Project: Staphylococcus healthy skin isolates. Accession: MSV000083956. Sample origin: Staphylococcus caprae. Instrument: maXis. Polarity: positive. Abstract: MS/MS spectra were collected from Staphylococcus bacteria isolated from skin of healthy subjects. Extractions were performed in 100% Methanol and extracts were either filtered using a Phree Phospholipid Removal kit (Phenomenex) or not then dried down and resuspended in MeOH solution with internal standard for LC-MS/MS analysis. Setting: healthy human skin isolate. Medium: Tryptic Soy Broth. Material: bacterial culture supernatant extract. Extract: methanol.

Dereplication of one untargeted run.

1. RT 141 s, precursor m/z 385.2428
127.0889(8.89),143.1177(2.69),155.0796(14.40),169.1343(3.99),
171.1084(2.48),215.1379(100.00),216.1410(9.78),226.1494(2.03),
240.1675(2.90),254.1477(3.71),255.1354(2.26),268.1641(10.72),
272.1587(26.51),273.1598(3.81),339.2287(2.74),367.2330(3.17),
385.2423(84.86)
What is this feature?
Ion C18H33N4O5+, likely [M+H]+ of C18H32N4O5; structure open.
Possible structures for C18H32N4O5 [M+H]+ (probability): CCC(C)C(N)C(=O)NCC(=O)N1CCCC1C(=O)NC(C(=O)O)C(C)C (in silico) (0.11); CC(C)CC(N)C(=O)NCC(=O)N1CCCC1C(=O)NC(C(=O)O)C(C)C (in silico) (0.11); other (0.78)

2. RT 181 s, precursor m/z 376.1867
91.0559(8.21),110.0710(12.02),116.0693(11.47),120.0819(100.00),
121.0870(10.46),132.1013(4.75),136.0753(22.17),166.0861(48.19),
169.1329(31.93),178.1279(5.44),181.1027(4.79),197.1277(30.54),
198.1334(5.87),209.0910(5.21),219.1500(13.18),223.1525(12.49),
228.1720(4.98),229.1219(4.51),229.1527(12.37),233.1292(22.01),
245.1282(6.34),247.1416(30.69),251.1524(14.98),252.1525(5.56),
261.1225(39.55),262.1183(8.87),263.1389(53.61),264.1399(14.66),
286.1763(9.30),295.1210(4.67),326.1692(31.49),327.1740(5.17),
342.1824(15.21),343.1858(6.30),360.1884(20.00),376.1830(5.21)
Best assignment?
Ion C19H26N3O5+, likely [M+H]+ of C19H25N3O5; structure open.

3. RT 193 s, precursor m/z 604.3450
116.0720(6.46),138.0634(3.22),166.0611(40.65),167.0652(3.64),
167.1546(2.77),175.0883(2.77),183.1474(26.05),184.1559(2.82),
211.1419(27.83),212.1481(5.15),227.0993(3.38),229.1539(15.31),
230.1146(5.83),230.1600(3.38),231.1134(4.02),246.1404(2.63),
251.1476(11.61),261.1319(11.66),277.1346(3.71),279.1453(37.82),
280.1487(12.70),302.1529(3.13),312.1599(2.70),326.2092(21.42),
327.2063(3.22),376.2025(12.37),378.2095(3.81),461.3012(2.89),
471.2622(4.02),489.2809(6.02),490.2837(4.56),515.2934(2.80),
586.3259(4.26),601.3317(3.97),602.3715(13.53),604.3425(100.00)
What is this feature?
Ion C29H46N7O7+, likely [M+H]+ of C29H45N7O7; structure open.

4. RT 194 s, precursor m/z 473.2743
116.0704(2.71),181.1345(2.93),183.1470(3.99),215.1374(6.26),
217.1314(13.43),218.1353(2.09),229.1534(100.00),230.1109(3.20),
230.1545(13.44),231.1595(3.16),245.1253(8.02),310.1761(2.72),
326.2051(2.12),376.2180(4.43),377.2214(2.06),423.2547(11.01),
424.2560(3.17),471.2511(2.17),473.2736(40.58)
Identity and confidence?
Ion C25H37N4O5+, likely [M+H]+ of C25H36N4O5; structure open.
Possible structures for C25H36N4O5 [M+H]+ (probability): CCC(C)C(NC(=O)C1CCCN1C(=O)C(Cc1ccccc1)NC(=O)C1CCCN1)C(=O)O (in silico) (0.19); CC(C)CC(NC(=O)C1CCCN1C(=O)C(Cc1ccccc1)NC(=O)C1CCCN1)C(=O)O (in silico) (0.03); other (0.78)

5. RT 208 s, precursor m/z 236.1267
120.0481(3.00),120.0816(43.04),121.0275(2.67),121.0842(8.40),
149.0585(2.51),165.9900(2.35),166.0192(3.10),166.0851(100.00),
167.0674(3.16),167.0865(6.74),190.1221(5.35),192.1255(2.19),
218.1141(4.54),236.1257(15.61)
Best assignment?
Best ion formula, uncertain: C13H18NO3+. Class: Carboxylic acids and derivatives.
Possible structures for C13H17NO3 [M+H]+ (probability): 2-(2-methylpropanoylamino)-3-phenylpropanoic acid, CC(C)C(=O)NC(Cc1ccccc1)C(=O)O (0.29); Phe-C4:0, CCCC(=O)NC(Cc1ccccc1)C(=O)O (0.16); other (0.55)

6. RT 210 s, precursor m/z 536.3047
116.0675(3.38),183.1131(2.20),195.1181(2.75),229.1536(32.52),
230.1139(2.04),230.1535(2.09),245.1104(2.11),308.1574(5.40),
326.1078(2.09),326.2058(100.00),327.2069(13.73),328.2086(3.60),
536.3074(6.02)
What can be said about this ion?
Ion C26H42N5O7+, likely [M+H]+ of C26H41N5O7; structure open. Class: Polypeptides.
Possible structures for C26H41N5O7 [M+H]+ (probability): CCC(C)C(NC(=O)C1CCCN1C(=O)C1CCCN1C(=O)C(NC(=O)C1CCC(=O)N1)C(C)C)C(=O)O (in silico) (0.10); CC(C)CC(NC(=O)C1CCCN1C(=O)C1CCCN1C(=O)C(NC(=O)C1CCC(=O)N1)C(C)C)C(=O)O (in silico) (0.06); other (0.84)

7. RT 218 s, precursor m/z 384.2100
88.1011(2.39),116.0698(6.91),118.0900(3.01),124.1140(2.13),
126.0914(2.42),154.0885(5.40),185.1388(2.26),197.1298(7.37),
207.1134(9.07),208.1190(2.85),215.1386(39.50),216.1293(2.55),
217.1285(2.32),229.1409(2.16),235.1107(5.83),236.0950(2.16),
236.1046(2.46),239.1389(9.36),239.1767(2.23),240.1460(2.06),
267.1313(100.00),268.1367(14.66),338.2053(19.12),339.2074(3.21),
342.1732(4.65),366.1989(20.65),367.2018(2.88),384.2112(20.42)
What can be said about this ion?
Ion C18H30N3O6+, likely [M+H]+ of C18H29N3O6; structure open.

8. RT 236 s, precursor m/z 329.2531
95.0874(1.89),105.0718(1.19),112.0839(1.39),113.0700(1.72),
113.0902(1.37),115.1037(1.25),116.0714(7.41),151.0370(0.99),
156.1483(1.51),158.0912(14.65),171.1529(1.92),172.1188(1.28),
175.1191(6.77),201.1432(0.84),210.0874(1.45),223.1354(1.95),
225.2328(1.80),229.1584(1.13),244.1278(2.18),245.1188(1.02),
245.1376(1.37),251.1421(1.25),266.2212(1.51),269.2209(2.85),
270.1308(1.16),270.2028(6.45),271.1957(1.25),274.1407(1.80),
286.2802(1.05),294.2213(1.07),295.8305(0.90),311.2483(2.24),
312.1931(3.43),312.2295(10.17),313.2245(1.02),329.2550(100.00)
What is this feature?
Peaks explained: 312.2295 C16H30N3O3+, 270.2028 C15H28NO3+, 269.2209 C15H29N2O2+, 175.1191 C6H15N4O2+, 158.0912 C6H12N3O2+, 116.0714 C5H10NO2+. Ion C16H33N4O3+, likely [M+H]+ of C16H32N4O3; structure open.
Possible structures for C16H32N4O3 [M+H]+ (probability): C10:0 N-Acyl Arginine, CCCCCCCCCC(=O)NC(CCCNC(=N)N)C(=O)O (in silico) (0.11); other (0.89)

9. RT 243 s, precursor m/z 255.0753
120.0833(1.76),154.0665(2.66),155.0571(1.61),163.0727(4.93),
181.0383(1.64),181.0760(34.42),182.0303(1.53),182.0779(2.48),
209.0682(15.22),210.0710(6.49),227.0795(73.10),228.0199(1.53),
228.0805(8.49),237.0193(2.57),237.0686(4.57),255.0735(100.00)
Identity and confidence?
Main product ions: 227.0795 C13H11N2O2+, 209.0682 C13H9N2O+, 181.0760 C12H9N2+. Ion C14H11N2O3+, likely [M+H]+ of C14H10N2O3; structure open.
Possible structures for C14H10N2O3 [M+H]+ (probability): 9H-Pyrido(3,4-b)indole-3-carboxylic acid, 1-acetyl-, CC(=O)c1nc(C(=O)O)cc2c1[nH]c1ccccc12 (0.15); O=C(O)c1cc2c([nH]c3ccccc32)c(C=CO)n1 (in silico) (0.10); other (0.75)

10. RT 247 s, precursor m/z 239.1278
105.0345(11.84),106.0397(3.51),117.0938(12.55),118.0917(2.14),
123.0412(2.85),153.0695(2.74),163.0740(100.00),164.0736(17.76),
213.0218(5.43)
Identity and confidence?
Ion C13H19O4+, likely [M+H]+ of C13H18O4; structure open.
Possible structures for C13H18O4 [M+H]+ (probability): 1-(2-hydroxypropoxy)propan-2-yl benzoate, CC(O)COCC(C)OC(=O)c1ccccc1 (0.30); 3-(3-hydroxypropoxy)propyl benzoate, O=C(OCCCOCCCO)c1ccccc1 (0.12); 2-(2-hydroxypropoxy)propyl benzoate, CC(O)COC(C)COC(=O)c1ccccc1 (0.06); 1-(1-hydroxypropan-2-yloxy)propan-2-yl benzoate, CC(CO)OCC(C)OC(=O)c1ccccc1 (0.06); 2-(1-hydroxypropan-2-yloxy)propyl benzoate, CC(CO)OC(C)COC(=O)c1ccccc1 (0.03); other (0.43)

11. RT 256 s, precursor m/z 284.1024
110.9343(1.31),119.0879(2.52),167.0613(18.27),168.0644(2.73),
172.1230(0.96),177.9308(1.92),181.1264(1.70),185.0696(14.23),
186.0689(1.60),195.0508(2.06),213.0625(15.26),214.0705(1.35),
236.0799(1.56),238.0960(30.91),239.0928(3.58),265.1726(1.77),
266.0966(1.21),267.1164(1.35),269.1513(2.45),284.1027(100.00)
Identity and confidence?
Ion C15H14N3O3+, likely [M+H]+ of C15H13N3O3; structure open.
Possible structures for C15H13N3O3 [M+H]+ (probability): 2-(9H-pyrido[3,4-b]indole-3-carbonylamino)propanoic acid, CC(NC(=O)c1cc2c(cn1)[nH]c1ccccc12)C(=O)O (0.29); CC(NC(=O)c1nccc2c1[nH]c1ccccc12)C(=O)O (in silico) (0.15); other (0.56)

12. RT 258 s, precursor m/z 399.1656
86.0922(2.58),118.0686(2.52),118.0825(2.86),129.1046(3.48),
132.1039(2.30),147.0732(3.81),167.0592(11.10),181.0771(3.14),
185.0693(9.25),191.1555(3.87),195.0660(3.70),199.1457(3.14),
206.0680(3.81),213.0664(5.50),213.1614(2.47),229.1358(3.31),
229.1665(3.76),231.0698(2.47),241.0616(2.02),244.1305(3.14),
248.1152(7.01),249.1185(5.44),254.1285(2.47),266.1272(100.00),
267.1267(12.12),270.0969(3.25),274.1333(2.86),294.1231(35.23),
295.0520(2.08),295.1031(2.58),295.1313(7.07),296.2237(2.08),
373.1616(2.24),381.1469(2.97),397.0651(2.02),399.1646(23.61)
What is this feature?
Ion C20H23N4O5+, likely [M+H]+ of C20H22N4O5; structure open.
Possible structures for C20H22N4O5 [M+H]+ (probability): CC(C)C(NC(=O)c1cc2c(cn1)[nH]c1ccccc12)C(=O)NC(CO)C(=O)O (in silico) (0.22); other (0.78)

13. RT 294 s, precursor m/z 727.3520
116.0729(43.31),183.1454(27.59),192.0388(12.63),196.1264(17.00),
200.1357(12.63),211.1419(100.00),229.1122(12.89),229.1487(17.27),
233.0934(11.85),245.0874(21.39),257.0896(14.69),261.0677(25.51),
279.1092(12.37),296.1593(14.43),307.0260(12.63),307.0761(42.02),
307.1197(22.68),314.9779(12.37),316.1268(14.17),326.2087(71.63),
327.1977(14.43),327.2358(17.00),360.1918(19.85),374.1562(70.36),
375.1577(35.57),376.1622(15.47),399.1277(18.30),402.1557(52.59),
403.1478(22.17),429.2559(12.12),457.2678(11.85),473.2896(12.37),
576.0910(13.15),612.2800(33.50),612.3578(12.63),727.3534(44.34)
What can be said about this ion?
Ion C39H45F2N8O4+; neutral C39H44F2N8O4, RDBE 21; structure open.

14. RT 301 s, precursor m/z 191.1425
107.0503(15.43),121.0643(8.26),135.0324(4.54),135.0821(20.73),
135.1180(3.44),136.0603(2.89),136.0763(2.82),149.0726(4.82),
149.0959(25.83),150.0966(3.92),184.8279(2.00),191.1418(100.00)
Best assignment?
Assigned ions: 149.0959 C10H13O+, 135.0821 C9H11O+, 107.0503 C7H7O+. Ion formula C13H19O+; adduct and structure open.

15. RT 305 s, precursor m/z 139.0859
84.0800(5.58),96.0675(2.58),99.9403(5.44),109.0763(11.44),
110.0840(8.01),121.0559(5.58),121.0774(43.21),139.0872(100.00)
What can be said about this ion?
Ion C7H11N2O+, likely [M+H]+ of C7H10N2O; structure open.

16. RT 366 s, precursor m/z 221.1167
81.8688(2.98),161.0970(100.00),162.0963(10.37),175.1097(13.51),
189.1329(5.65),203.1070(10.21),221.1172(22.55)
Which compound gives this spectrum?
Main product ions: 203.1070 C13H15O2+, 175.1097 C12H15O+, 161.0970 C11H13O+. Ion formula C13H17O3+; adduct and structure open.

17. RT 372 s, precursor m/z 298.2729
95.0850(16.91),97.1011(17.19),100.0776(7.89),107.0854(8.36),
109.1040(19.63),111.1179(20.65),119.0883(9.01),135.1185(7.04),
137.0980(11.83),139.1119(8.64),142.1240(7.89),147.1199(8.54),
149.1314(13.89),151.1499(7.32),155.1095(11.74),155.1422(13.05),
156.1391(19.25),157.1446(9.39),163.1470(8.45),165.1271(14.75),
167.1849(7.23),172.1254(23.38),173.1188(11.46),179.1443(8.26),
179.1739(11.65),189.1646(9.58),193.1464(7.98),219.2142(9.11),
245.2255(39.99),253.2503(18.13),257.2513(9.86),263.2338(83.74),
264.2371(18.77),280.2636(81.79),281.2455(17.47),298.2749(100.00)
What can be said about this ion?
Ion formula C18H36NO2+; adduct and structure open.

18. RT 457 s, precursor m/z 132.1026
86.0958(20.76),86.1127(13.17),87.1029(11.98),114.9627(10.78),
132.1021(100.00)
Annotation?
Ion C6H14NO2+, likely [M+H]+ of C6H13NO2; structure open. Class: Carboxylic acids and derivatives.
Possible structures for C6H13NO2 [M+H]+ (probability): Leucine, CC(C)CC(N)C(=O)O (0.39); Isoleucine, CCC(C)C(N)C(=O)O (0.08); other (0.53)

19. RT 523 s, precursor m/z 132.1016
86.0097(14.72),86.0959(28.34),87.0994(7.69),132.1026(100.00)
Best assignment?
Ion C6H14NO2+, likely [M+H]+ of C6H13NO2; structure open. Class: Carboxylic acids and derivatives.
Possible structures for C6H13NO2 [M+H]+ (probability): Isoleucine, CCC(C)C(N)C(=O)O (0.30); Leucine, CC(C)CC(N)C(=O)O (0.05); other (0.65)
